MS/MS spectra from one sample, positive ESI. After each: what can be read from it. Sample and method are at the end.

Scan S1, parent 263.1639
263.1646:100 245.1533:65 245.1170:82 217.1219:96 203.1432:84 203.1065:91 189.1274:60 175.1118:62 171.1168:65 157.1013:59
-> Ion formula C16H23O3+; adduct and structure open. Eluted at 24 s.
Annotated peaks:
- 157.1013 C12H13+
- 171.1168 C13H15+
- 175.1118 C12H15O+
- 189.1274 C13H17O+
- 203.1065 C13H15O2+
- 203.1432 C14H19O+
- 217.1219 C14H17O2+
- 245.1533 C16H21O2+
- 263.1646 C16H23O3+ precursor

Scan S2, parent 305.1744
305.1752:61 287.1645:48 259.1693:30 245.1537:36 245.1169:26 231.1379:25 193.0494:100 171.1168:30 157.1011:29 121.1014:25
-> Ion formula C18H25O4+; adduct and structure open. Eluted at 12 s.
Annotated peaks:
- 121.1014 C9H13+
- 157.1011 C12H13+
- 171.1168 C13H15+
- 193.0494 C10H9O4+
- 231.1379 C15H19O2+
- 245.1169 C15H17O3+
- 245.1537 C16H21O2+
- 259.1693 C17H23O2+
- 287.1645 C18H23O3+
- 305.1752 C18H25O4+ precursor

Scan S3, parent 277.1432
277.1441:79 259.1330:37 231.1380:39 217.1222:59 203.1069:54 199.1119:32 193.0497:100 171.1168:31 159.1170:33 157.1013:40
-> Ion formula C16H21O4+; adduct and structure open. Eluted at 23 s.
Annotated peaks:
- 157.1013 C12H13+
- 159.1170 C12H15+
- 171.1168 C13H15+
- 193.0497 C10H9O4+
- 199.1119 C14H15O+
- 203.1069 C13H15O2+
- 217.1222 C14H17O2+
- 231.1380 C15H19O2+
- 259.1330 C16H19O3+
- 277.1441 C16H21O4+ precursor

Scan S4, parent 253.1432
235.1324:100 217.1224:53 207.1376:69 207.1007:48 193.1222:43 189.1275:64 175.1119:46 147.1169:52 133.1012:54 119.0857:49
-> Ion C14H21O4+, likely [M+H]+ of C14H20O4; structure open. Eluted at 29 s.
Annotated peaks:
- 119.0857 C9H11+
- 133.1012 C10H13+
- 147.1169 C11H15+
- 175.1119 C12H15O+
- 189.1275 C13H17O+
- 193.1222 C12H17O2+
- 207.1007 C12H15O3+
- 207.1376 C13H19O2+
- 217.1224 C14H17O2+
- 235.1324 C14H19O3+

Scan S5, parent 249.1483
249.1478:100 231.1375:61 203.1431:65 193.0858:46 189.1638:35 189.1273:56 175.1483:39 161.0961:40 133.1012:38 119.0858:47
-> Ion formula C15H21O3+; adduct and structure open. Eluted at 11 s.
Annotated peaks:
- 119.0858 C9H11+
- 133.1012 C10H13+
- 161.0961 C11H13O+
- 175.1483 C13H19+
- 189.1273 C13H17O+
- 193.0858 C11H13O3+
- 203.1431 C14H19O+
- 231.1375 C15H19O2+
- 249.1478 C15H21O3+ precursor

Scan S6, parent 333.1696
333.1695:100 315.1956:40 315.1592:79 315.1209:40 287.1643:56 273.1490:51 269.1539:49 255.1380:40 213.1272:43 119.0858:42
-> Ion formula C19H25O5+; adduct and structure open. Eluted at 30 s.
Annotated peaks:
- 119.0858 C9H11+
- 213.1272 C15H17O+
- 255.1380 C17H19O2+
- 269.1539 C18H21O2+
- 273.1490 C17H21O3+
- 287.1643 C18H23O3+
- 315.1592 C19H23O4+
- 333.1695 C19H25O5+ precursor

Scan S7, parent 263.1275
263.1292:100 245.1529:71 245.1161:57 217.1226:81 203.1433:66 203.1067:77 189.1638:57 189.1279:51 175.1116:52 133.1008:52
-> Ion formula C15H19O4+; adduct and structure open. Eluted at 21 s.
Annotated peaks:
- 133.1008 C10H13+
- 175.1116 C12H15O+
- 189.1279 C13H17O+
- 203.1067 C13H15O2+
- 217.1226 C14H17O2+
- 263.1292 C15H19O4+ precursor

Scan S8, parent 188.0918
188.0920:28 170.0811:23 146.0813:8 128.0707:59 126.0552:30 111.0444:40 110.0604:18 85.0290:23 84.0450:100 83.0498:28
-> Ion formula C8H14NO4+; adduct and structure open. Likely class: Organooxygen compounds. Eluted at 30 s.
Annotated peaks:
- 83.0498 C5H7O+
- 84.0450 C4H6NO+
- 85.0290 C4H5O2+
- 110.0604 C6H8NO+
- 111.0444 C6H7O2+
- 126.0552 C6H8NO2+
- 128.0707 C6H10NO2+
- 146.0813 C6H12NO3+
- 170.0811 C8H12NO3+
- 188.0920 C8H14NO4+ precursor

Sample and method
Source given for the study: environmental samples
Mass spectrometer: Q Exactive
Preparation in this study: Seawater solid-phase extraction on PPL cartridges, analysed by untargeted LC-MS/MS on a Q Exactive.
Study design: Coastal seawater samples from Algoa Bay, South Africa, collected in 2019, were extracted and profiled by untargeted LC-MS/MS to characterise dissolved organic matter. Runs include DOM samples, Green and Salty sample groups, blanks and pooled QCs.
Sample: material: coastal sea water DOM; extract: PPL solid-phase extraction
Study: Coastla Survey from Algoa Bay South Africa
